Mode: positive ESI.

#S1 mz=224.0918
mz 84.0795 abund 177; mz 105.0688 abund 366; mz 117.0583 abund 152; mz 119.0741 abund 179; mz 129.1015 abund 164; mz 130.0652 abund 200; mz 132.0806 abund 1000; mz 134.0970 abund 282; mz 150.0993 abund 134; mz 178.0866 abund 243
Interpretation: Likely formula C11H13NO4 ([M+H]+, ion C11H14NO4+). It comes off at 79 s.
Peaks: 84.0795: C5H10N+; 105.0688: C8H9+; 117.0583: C8H7N+•; 119.0741: C8H9N+•; 130.0652: C9H8N+; 132.0806: C9H10N+; 134.0970: C9H12N+; 178.0866: C10H12NO2+

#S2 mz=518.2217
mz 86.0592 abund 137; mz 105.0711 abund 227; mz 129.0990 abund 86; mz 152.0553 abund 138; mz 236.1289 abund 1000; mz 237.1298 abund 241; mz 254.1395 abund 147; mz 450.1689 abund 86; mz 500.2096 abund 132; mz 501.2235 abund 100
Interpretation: C23H27F3N9O2+ fits the precursor and fragments; [M+H]+ of C23H26F3N9O2. Structure not assigned. It comes off at 132 s.
Peaks: 86.0592: C4H8NO+; 105.0711: C5H10FO+; 236.1289: C11H15FN5+; 500.2096: C23H25F3N9O+

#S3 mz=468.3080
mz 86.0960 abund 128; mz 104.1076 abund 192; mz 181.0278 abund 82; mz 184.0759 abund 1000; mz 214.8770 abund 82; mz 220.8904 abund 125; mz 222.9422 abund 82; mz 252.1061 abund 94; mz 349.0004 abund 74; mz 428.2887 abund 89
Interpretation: The ion is C22H47NO7P+. Class: Glycerophospholipids. It comes off at 330 s.
Peaks: 86.0960: C5H12N+; 104.1076: C5H14NO+; 184.0759: C12H10NO+

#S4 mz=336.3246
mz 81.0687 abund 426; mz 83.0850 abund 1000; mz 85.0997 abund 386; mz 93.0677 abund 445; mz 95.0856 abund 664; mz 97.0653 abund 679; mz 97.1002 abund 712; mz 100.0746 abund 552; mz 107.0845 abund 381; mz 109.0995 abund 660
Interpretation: The ion is C22H42NO+. It comes off at 409 s.
Peaks: 81.0687: C6H9+; 83.0850: C6H11+; 95.0856: C7H11+; 97.0653: C6H9O+; 97.1002: C7H13+; 100.0746: C5H10NO+; 107.0845: C8H11+

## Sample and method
Source: Enterococcus faecium
Acquired on: maXis
Preparation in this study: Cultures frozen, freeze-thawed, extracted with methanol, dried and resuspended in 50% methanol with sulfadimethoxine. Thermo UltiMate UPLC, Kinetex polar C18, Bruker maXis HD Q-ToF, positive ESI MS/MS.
Medium: fecal culture medium with bile salts
Material: bacterial culture
Strain: Enterococcus faecium ERV165
Extract: methanol
Method: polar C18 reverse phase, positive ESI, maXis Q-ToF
Time: 72 h anaerobic incubation
Project: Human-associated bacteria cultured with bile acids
